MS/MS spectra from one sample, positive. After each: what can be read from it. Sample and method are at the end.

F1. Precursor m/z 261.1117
strong (>30%): 105.0331 [C7H5O+] 121.0645 [C8H9O+] 123.0437 [C7H7O2+] 201.0906 [C13H13O2+] 215.1062 [C14H15O2+] 243.1011 [C15H15O3+]
medium (5-30%): 67.0539 [C5H7+] 95.0487 [C6H7O+] 119.0852 [C9H11+] 155.0852 [C12H11+] 173.0958 [C12H13O+] 197.0959 [C14H13O+] 225.0901 [C15H13O2+]
weak (<5%): 93.0693 [C7H9+] 143.0849 145.1007 157.1006 159.0807 165.0539 169.1007 183.0798 183.1155 187.1113 199.0746 199.1111 [C14H15O+] 201.1266 229.0847 229.1245 233.0575 233.0797 233.1521 243.1378
Annotation: Tentative composition C15H17O4+. RT 375 s.

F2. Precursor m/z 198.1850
strong (>30%): 163.1478 [C12H19+] 198.1847 [C12H24NO+ (precursor)]
medium (5-30%): 83.0850 [C6H11+] 97.1006 [C7H13+] 100.0751 [C5H10NO+] 114.0909 [C6H12NO+] 128.1068 [C7H14NO+] 181.1582 [C12H21O+]
weak (<5%): 81.0696 [C6H9+] 86.0594 95.0848 [C7H11+] 97.0640 [C6H9O+] 107.0850 [C8H11+] 109.1004 [C8H13+] 111.0797 [C7H11O+] 121.1003 [C9H13+] 123.1161 [C9H15+] 125.0960 [C8H13O+] 135.1158 [C10H15+] 139.1470 [C10H19+] 142.1218 [C8H16NO+] 156.1374 [C9H18NO+] 156.1735 [C10H22N+]
Annotation: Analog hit: 3-hydroxylauric acid | CCCCCCCCCC(O)CC(=O)O | [M+H-H2O]+ | delta -0.9840 | +HN -O. That gives C12H24NO+. Suggests O replaced by NH (such as acid to amide). The link is tentative. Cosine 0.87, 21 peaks. RT 383 s.

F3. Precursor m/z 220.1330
strong (>30%): 114.0909 [C6H12NO+] 126.0909 [C7H12NO+] 220.1331 [C13H18NO2+ (precursor)]
medium (5-30%): 98.0961 [C6H12N+] 107.0487 [C7H7O+]
weak (<5%): 70.8911 160.0830 178.1291 185.9257 188.7994 196.0310 196.8875 199.1740
Annotation: Likely formula C13H17NO2 ([M+H]+, ion C13H18NO2+). RT 386 s.

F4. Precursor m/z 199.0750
strong (>30%): 121.0280 [C7H5O2+] 199.0747 [C13H11O2+ (precursor)]
medium (5-30%): 105.0330 [C7H5O+] 187.0540 193.0642
weak (<5%): 139.0744 143.0851 [C11H11+] 145.0636 157.1007 165.0687 169.0645 [C12H9O+] 171.0802 [C12H11O+] 171.1163 174.0453 175.0526 175.9856 179.0477 181.0621 181.0848 181.0997 193.9959
Annotation: Likely formula C13H10O2 ([M+H]+, ion C13H11O2+). RT 391 s.
Chance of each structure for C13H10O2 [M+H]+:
  4-Hydroxybenzophenone, O=C(c1ccccc1)c1ccc(O)cc1, p=19%
  2-Hydroxybenzophenone, O=C(c1ccccc1)c1ccccc1O, p=11%
  (3-hydroxyphenyl)-phenylmethanone, O=C(c1ccccc1)c1cccc(O)c1, p=4%
  not listed, p=66%

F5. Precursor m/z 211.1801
strong (>30%): 102.1271 [C6H16N+] 211.1797 [C12H23N2O+ (precursor)]
medium (5-30%): 128.0700
weak (<5%): 82.0646 85.1006 110.0595 113.1068
Annotation: Likely formula C12H22N2O ([M+H]+, ion C12H23N2O+). RT 394 s.
Chance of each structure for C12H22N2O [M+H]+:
  CCCCCCNC(=O)CCCCC#N (in silico), p=20%
  not listed, p=80%

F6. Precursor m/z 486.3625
strong (>30%): 59.0496 [C3H7O+] 103.0750 [C5H11O2+] 117.0907 [C6H13O2+] 161.1169 [C8H17O3+]
medium (5-30%): 59.0466 101.0591 [C5H9O2+] 101.0957 [C6H13O+] 115.0751 [C6H11O2+] 143.1181 144.1206 175.1326 [C9H19O3+] 219.1582 [C11H23O4+] 285.2291 286.2334
weak (<5%): 100.0751 106.0857 121.0861 [C5H13O3+] 124.1578 129.8561 176.1472 182.8376 185.1167 231.2033 243.2159 311.2066 359.0316
Annotation: Likely formula C23H48O9 ([M+NH4]+, ion C23H52NO9+). Likely class: Organooxygen compounds. RT 395 s.

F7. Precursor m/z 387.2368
strong (>30%): 125.0955 [C8H13O+] 387.2354 [C20H35O7+ (precursor)]
medium (5-30%): 83.0852 [C6H11+] 97.1006 [C7H13+] 107.0850 [C8H11+] 143.1062 [C8H15O2+] 171.1001 [C9H15O3+] 189.1115 [C9H17O4+]
weak (<5%): 51.9598 67.0543 76.9723 79.0542 [C6H7+] 81.0345 81.0700 [C6H9+] 97.0124 [CH5O5+] 111.0806 [C7H11O+] 125.8850 143.0696 [C7H11O3+] 153.0910 [C9H13O2+] 156.8247 175.0961 [C8H15O4+] 199.0281 199.1329 [C11H19O3+] 227.1266 [C12H19O4+] 244.1685 245.1381 [C12H21O5+] 246.9927 263.7670 277.9845 295.1924 343.1832 353.2717
Annotation: Composition C20H35O7+; not identified further. RT 397 s.

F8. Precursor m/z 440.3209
strong (>30%): 59.0488 [C3H7O+] 115.0748 [C6H11O2+] 117.0905 [C6H13O2+]
medium (5-30%): 97.0641 [C6H9O+] 175.1322 [C9H19O3+] 233.1733 [C12H25O4+] 265.1507
weak (<5%): 57.0338 [C3H5O+] 75.0434 77.9417 81.0694 81.0889 87.0434 89.0587 [C4H9O2+] 97.9052 99.0797 [C6H11O+] 101.0952 149.9908 173.1151 231.1557 232.7839 241.0094 289.3013
Annotation: Likely formula C21H42O8 ([M+NH4]+, ion C21H46NO8+). RT 402 s.
Chance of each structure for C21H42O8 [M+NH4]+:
  CC(O)COC(C)COC(C)COC(C)COC(C)COC(C)COCC1CO1 (in silico), p=10%
  CC(=O)COC(C)COC(C)COC(C)COC(C)COC(C)COC(C)CO (in silico), p=3%
  not listed, p=87%

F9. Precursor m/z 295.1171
strong (>30%): 193.0490 [C10H9O4+] 263.0906 [C14H15O5+] 295.1169 [C15H19O6+ (precursor)]
medium (5-30%): 203.0697 [C12H11O3+] 211.0594 [C10H11O5+] 221.0802 [C12H13O4+] 237.0751 [C12H13O5+] 245.0801 [C14H13O4+] 277.1060 [C15H17O5+]
weak (<5%): 69.0331 [C4H5O+] 73.0645 101.0595 113.1071 149.0589 177.0542 193.0834 207.1008 209.0804 217.0846 222.0511 223.0588 235.0954 [C13H15O4+] 249.1111 277.1793 277.2160
Annotation: Likely formula C15H18O6 ([M+H]+, ion C15H19O6+). RT 407 s.
Chance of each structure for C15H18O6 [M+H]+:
  Erinaceolactone G, COC(=O)CC(C)Cc1c(OC)cc2c(c1O)COC2=O, p=18%
  COc1cc(O)c2c(c1)C1OC(C)(OC)CC1(O)CC2=O, p=3%
  not listed, p=79%

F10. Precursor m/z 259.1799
strong (>30%): 113.1070 [C6H13N2+] 147.0802 [C10H11O+] 259.1802 [C16H23N2O+ (precursor)]
weak (<5%): 91.0541 96.0803 114.0907 119.0850 129.0696 146.0965 181.1332 213.1273 241.1217 241.1722
Annotation: Likely formula C16H22N2O ([M+H]+, ion C16H23N2O+). RT 408 s.
Chance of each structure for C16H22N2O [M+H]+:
  N#CCCCCCNC(=O)CCCc1ccccc1 (in silico), p=12%
  not listed, p=88%

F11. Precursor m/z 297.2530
strong (>30%): 210.1483 [C12H20NO2+] 297.2529 [C17H33N2O2+ (precursor)]
medium (5-30%): 192.1378 209.1642 [C12H21N2O+] 279.2423 [C17H31N2O+]
weak (<5%): 88.1116 114.0909 126.0910 182.1535 184.1692 199.1805
Annotation: Tentative composition C17H33N2O2+. RT 411 s.

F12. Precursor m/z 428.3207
strong (>30%): 59.0495 [C3H7O+] 89.0592 [C4H9O2+] 103.0749 [C5H11O2+] 115.1112 [C7H15O+] 133.0855 [C6H13O3+] 159.1374 [C9H19O2+]
medium (5-30%): 87.0436 [C4H7O2+] 117.0904 [C6H13O2+] 147.1011 [C7H15O3+] 177.1117 [C8H17O4+] 221.1373 [C10H21O5+] 239.1482 [C10H23O6+] 297.1909 [C13H29O7+]
weak (<5%): 57.0703 [C4H9+] 58.0114 61.9169 62.9438 81.0307 83.0852 87.0798 101.0959 106.8517 107.0694 [C4H11O3+] 121.0440 131.0694 [C6H11O3+] 131.1063 [C7H15O2+] 135.1013 151.0958 152.8125 175.0957 191.1262 197.2324 220.7708 279.1798 387.0957 407.9742
Annotation: Likely formula C20H42O8 ([M+NH4]+, ion C20H46NO8+). RT 412 s.

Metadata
Source given for the study: environmental samples
MS platform: LTQ Orbitrap Elite
Setting: coastal air
Method: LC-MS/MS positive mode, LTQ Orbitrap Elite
Material: aerosol
Latitude and longitude as deposited: 32.54 N, 117.12 W
Site: Border Field
Data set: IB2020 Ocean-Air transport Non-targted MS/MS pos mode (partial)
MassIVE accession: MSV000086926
